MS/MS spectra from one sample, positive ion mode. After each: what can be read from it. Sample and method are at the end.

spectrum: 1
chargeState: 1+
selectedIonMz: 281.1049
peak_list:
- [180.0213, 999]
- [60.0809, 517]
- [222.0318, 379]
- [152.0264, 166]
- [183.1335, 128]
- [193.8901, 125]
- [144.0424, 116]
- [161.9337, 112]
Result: Ion formula C14H18ClN2O2+; adduct and structure open. Estimated probability 1.00. tR 2.4 min. Collision energy 50.
Peak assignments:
- 222.0318 C11H9ClNO2+ (C3H9N lost)
- 180.0213 C9H7ClNO+
- 152.0264 C8H7ClN+
- 60.0809 C3H10N+

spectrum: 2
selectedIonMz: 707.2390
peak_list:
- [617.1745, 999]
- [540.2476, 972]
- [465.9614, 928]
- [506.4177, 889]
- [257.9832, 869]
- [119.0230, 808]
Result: Unknown. tR 2.1 min. Collision energy 50.

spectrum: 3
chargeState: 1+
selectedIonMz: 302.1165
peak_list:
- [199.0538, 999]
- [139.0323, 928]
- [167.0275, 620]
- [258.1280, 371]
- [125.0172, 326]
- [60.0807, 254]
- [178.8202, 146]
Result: C12H20N3O4S+; most likely C12H19N3O4S as [M+H]+. No structure assigned. Likely class: Carboxylic acids and derivatives. Estimated probability 0.75. tR 4.9 min. Collision energy 50.
Peak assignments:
- 199.0538 C8H11N2O2S+
- 167.0275 C7H7N2OS+
- 139.0323 C6H7N2S+
- 125.0172 C5H5N2S+
- 60.0807 C3H10N+
Chance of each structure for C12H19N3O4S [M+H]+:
- COC(=O)CSc1ncc(CC(C(=O)[O-])[N+](C)(C)C)[nH]1 (in silico) 0.20
- not listed 0.80

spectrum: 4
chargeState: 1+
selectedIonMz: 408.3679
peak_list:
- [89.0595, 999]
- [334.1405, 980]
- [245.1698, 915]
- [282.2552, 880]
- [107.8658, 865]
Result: Unknown. tR 3.3 min. Collision energy 50.

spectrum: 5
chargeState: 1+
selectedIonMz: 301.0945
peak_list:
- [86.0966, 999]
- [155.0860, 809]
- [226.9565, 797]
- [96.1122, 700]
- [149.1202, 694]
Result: Ion formula C14H18KN2O3+; adduct and structure open. This ion alone may not settle the call. Estimated probability 0.98. tR 3.1 min. Collision energy 50.
Peak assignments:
- 155.0860 C12H11+
- 149.1202 C10H15N+•
- 86.0966 C5H12N+

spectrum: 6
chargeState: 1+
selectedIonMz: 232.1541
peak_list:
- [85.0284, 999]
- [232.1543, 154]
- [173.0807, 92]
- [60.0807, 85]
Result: Lipid CAR 4:0 (C11H22NO4, [M]+), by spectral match. Belongs to acylcarnitine. tR 2.4 min. Collision energy 50.
Peak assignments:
- 232.1543 C11H22NO4+ precursor
- 173.0807 C8H13O4+ (C3H9N lost)
- 85.0284 C4H5O2+
- 60.0807 C3H10N+

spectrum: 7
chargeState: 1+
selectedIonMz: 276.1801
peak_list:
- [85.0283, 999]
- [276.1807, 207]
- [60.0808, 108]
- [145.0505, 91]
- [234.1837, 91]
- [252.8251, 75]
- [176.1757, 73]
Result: [M+H]+ of CAR 6:0;O, C13H25NO5 (rule-based lipid annotation). tR 3.1 min. Collision energy 50.
Peak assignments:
- 276.1807 C13H26NO5+ precursor
- 85.0283 C4H5O2+
- 60.0808 C3H10N+

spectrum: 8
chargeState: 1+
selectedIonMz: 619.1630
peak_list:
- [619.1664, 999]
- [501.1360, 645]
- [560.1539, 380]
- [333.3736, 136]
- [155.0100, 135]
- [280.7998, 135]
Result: Ion formula C27H32NaO15+; adduct and structure open. Estimated probability 0.95. tR 5.4 min. Collision energy 50.
Peak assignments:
- 619.1664 C27H32NaO15+ precursor
- 560.1539 C27H28O13+•
- 501.1360 C23H26NaO11+

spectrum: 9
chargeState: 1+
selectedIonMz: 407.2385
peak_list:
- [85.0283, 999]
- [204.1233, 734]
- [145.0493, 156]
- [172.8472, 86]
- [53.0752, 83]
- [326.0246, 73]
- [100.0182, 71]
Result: Ion formula C18H35N2O8+; adduct and structure open. Estimated probability 1.00. tR 5.0 min. Collision energy 50.
Peak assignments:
- 204.1233 C9H18NO4+
- 145.0493 C6H9O4+
- 85.0283 C4H5O2+

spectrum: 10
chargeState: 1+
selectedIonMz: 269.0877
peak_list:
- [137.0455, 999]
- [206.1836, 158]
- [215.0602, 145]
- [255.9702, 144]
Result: Ion formula C10H13N4O5+; adduct and structure open. Estimated probability 0.95. tR 4.3 min. Collision energy 50.
Peak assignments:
- 137.0455 C5H5N4O+
Chance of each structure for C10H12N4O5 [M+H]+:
- Inosine, O=c1nc[nH]c2c1ncn2C1OC(CO)C(O)C1O 0.37
- Allopurinol riboside, OCC1OC(n2ncc3c(O)ncnc32)C(O)C1O 0.06
- not listed 0.57

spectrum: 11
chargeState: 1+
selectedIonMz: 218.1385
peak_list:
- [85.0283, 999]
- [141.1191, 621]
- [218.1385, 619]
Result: Ion formula C10H20NO4+; adduct and structure open. This ion alone may not settle the call. Estimated probability 0.92. tR 6.2 min. Collision energy 50.
Peak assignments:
- 218.1385 C10H20NO4+ precursor
- 85.0283 C4H5O2+

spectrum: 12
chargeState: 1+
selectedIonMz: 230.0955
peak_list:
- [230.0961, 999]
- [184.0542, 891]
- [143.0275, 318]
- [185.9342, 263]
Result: Ion formula C9H16N3O2S+; adduct and structure open. Estimated probability 0.92. tR 2.0 min. Collision energy 50.
Peak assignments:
- 230.0961 C9H16N3O2S+ precursor
- 184.0542 C7H10N3OS+ (C2H6O lost)
- 143.0275 C5H7N2OS+ (C4H9NO lost)

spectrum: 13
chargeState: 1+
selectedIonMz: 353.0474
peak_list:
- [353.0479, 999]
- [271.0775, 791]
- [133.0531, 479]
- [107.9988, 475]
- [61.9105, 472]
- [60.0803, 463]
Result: No confident match or formula. tR 2.2 min. Collision energy 50.

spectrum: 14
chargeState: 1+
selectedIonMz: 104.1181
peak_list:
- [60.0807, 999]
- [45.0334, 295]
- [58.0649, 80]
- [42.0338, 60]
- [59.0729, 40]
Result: Ion formula C4H14N3+; adduct and structure open. This ion alone may not settle the call. Estimated probability 0.92. tR 3.6 min. Collision energy 50.
Peak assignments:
- 60.0807 C3H10N+ (CH4N2 lost)
- 58.0649 C3H8N+ (CH6N2 lost)
- 42.0338 C2H4N+ (C2H10N2 lost)

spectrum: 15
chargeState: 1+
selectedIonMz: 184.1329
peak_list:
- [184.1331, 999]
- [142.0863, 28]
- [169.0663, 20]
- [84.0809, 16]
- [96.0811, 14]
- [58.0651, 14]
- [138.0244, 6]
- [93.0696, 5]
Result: Ion formula C10H18NO2+; adduct and structure open. Estimated probability 0.98. tR 6.1 min. Collision energy 50.
Peak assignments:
- 184.1331 C10H18NO2+ precursor
- 142.0863 C7H12NO2+ (C3H6 lost)
- 96.0811 C6H10N+ (C4H8O2 lost)
- 93.0696 C7H9+ (C3H9NO2 lost)
- 84.0809 C5H10N+
- 58.0651 C3H8N+

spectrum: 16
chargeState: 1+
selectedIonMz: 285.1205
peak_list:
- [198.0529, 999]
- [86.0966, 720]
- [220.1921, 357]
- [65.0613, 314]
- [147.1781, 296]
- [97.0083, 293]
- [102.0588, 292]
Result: Ion formula C14H18N2NaO3+; adduct and structure open. This ion alone may not settle the call. Estimated probability 0.98. tR 3.4 min. Collision energy 50.
Peak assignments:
- 198.0529 C10H9NNaO2+ (C4H9NO lost)
- 86.0966 C5H12N+

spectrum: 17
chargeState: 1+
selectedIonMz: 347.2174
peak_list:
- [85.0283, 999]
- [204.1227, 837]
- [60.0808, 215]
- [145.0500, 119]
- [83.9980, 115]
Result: Ion formula C16H31N2O6+; adduct and structure open. Estimated probability 0.98. tR 5.4 min. Collision energy 50.
Peak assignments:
- 204.1227 C9H18NO4+
- 145.0500 C6H9O4+
- 85.0283 C4H5O2+
- 60.0808 C3H10N+

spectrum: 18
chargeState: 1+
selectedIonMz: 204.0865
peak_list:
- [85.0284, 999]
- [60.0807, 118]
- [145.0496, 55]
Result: Ion formula C8H14NO5+; adduct and structure open. Estimated probability 0.92. tR 5.7 min. Collision energy 50.
Peak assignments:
- 145.0496 C6H9O4+ (C2H5NO lost)
- 85.0284 C4H5O2+
- 60.0807 C3H10N+

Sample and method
Organism: Homo sapiens (uninfected)
Instrument: Thermo Orbitrap Exploris 240
Material: red blood cells
Health: uninfected
Dose: 41 µM
Time: 12 h
Sample: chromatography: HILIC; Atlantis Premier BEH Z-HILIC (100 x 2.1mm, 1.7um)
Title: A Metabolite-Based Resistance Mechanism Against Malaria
